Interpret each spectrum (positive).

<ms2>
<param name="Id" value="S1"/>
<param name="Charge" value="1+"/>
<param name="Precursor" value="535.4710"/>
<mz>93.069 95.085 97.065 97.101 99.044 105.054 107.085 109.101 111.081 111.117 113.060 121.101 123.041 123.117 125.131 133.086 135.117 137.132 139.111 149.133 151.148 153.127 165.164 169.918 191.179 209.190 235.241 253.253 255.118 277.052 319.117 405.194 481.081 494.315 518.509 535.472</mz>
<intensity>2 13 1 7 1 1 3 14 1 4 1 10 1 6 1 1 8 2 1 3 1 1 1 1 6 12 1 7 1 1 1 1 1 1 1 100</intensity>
<ion>"C7H9+" "C7H11+" "C6H9O+" "C7H13+" "C5H7O2+" "C4H9O3+" "C8H11+" "C8H13+" "C7H11O+" "C8H15+" "C6H9O2+" "C9H13+" "" "C9H15+" "" "" "C10H15+" "C10H17+" "C9H15O+" "C11H17+" "C11H19+" "C10H17O+" "C12H21+" "" "C14H23+" "C14H25O+" "C17H31+" "C17H33O+" "" "" "" "" "" "" "" "precursor"</ion>
</ms2>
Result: Ion formula C34H63O4+; adduct and structure open. Likely class: Glycerolipids. It comes off at 13.9 min.

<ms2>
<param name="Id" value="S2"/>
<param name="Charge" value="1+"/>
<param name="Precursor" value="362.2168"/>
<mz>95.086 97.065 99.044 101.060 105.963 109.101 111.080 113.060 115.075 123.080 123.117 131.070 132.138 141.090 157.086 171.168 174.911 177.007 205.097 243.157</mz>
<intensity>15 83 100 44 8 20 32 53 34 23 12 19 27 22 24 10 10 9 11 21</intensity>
<ion>"C7H11+" "C6H9O+" "C5H7O2+" "C5H9O2+" "" "C8H13+" "C7H11O+" "C6H9O2+" "C6H11O2+" "C8H11O+" "C9H15+" "C6H11O3+" "" "C8H13O2+" "C8H13O3+" "" "" "" "" ""</ion>
</ms2>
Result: Ion formula C17H32NO7+; adduct and structure open. It comes off at 13.3 min.

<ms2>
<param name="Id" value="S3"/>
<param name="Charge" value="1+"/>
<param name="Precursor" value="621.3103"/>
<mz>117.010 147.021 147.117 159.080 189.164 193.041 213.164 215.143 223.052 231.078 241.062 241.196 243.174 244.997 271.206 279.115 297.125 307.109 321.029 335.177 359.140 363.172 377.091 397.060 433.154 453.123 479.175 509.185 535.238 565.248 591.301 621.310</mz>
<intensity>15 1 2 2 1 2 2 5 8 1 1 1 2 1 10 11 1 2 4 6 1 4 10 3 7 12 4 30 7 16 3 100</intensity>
<ion>"" "C5H8O3P+" "C11H15+" "C11H11O+" "" "" "C16H21+" "C15H19O+" "C11H12O3P+" "" "" "" "C17H23O+" "" "C19H27O+" "C15H20O3P+" "" "C16H20O4P+" "C11H15O7P2+" "C19H28O3P+" "" "C20H28O4P+" "C15H23O7P2+" "C17H19O7P2+" "C19H31O7P2+" "C21H27O7P2+" "C24H33O6P2+" "C25H35O7P2+" "C28H41O6P2+ loss of C5H10O" "C29H43O7P2+ loss of C4H8" "C32H49O6P2+ loss of CH2O" "precursor"</ion>
</ms2>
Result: C33H51O7P2+; most likely C33H50O7P2 as [M+H]+. No structure assigned. Likely class: Benzene and substituted derivatives. It comes off at 13.0 min.
Candidates for C33H50O7P2 [M+H]+, with the chance of each: CC(C)(C)c1ccc(OP2OCC3(CO2)COP(=O)(Oc2ccc(C(C)(C)C)cc2C(C)(C)C)OC3)c(C(C)(C)C)c1, p=0.30; CC(C)(C)c1ccc(OP2(=O)OCC3(CO2)COP(=O)(c2ccc(C(C)(C)C)cc2C(C)(C)C)OC3)c(C(C)(C)C)c1 (in silico), p=0.04; something else, p=0.66

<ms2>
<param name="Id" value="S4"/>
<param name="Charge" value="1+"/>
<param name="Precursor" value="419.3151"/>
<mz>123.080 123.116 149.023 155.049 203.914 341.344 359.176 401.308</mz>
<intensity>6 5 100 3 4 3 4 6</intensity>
<ion>"C8H11O+" "C9H15+" "C8H5O3+" "" "" "" "" ""</ion>
</ms2>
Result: Ion formula C26H43O4+; adduct and structure open. Likely class: Benzene and substituted derivatives. It comes off at 13.4 min.

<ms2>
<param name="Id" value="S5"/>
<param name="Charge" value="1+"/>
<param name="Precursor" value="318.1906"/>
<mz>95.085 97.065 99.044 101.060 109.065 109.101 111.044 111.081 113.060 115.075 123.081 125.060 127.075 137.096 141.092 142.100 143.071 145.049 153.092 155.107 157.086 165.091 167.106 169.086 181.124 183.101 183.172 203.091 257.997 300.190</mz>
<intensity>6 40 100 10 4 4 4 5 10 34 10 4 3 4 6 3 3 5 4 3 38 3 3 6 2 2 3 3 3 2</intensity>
<ion>"C7H11+" "C6H9O+" "C5H7O2+" "C5H9O2+" "" "" "C6H7O2+" "C7H11O+" "C6H9O2+" "C6H11O2+" "C8H11O+" "C7H9O2+" "" "" "C8H13O2+" "" "" "C6H9O4+" "" "" "C8H13O3+" "" "" "C9H13O3+" "" "" "" "" "" ""</ion>
</ms2>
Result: C15H28NO6+; most likely C15H24O6 as [M+NH4]+. No structure assigned. It comes off at 13.5 min.

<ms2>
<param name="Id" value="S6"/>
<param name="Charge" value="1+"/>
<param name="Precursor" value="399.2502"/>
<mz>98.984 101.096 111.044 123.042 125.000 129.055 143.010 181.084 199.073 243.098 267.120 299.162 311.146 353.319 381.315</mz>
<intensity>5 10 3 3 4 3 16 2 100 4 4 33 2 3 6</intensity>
<ion>"H4O4P+" "C6H13O+" "" "" "C2H6O4P+" "" "C2H8O5P+" "" "C6H16O5P+" "C8H20O6P+" "" "C12H28O6P+" "" "" ""</ion>
</ms2>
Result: Tentative: Tri(butoxyethyl)phosphate (C18H39O7P, [M+H]+), CCCCOCCOP(=O)(OCCOCCCC)OCCOCCCC, or a close isomer. Class: Organic acids and derivatives / Organic phosphoric acids and derivatives. It comes off at 12.9 min.

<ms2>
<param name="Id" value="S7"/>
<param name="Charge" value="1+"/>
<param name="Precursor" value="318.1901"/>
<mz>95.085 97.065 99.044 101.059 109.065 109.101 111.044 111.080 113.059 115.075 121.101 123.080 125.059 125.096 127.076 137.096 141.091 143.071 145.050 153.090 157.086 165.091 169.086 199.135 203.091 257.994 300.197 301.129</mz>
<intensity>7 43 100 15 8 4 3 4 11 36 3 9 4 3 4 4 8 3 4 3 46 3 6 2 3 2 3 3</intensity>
<ion>"C7H11+" "C6H9O+" "C5H7O2+" "C5H9O2+" "C7H9O+" "" "" "" "C6H9O2+" "C6H11O2+" "" "C8H11O+" "" "" "C7H11O2+" "" "C8H13O2+" "" "C6H9O4+" "" "C8H13O3+" "" "C9H13O3+" "" "" "" "" ""</ion>
</ms2>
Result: C15H28NO6+; most likely C15H24O6 as [M+NH4]+. No structure assigned. It comes off at 13.0 min.

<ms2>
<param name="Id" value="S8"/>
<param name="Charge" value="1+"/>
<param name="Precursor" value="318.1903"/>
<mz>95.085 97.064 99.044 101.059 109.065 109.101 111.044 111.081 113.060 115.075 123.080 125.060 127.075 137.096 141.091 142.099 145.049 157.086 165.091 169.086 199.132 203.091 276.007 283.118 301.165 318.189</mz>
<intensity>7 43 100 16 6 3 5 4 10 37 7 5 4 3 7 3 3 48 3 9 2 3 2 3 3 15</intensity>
<ion>"C7H11+" "C6H9O+" "C5H7O2+" "C5H9O2+" "C7H9O+" "" "C6H7O2+" "" "C6H9O2+" "C6H11O2+" "C8H11O+" "C7H9O2+" "C7H11O2+" "" "C8H13O2+" "" "" "C8H13O3+" "" "C9H13O3+" "" "" "" "" "" "precursor"</ion>
</ms2>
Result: Ion formula C15H28NO6+; adduct and structure open. It comes off at 13.7 min.

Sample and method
Instrument: LTQ Velos ETD
Run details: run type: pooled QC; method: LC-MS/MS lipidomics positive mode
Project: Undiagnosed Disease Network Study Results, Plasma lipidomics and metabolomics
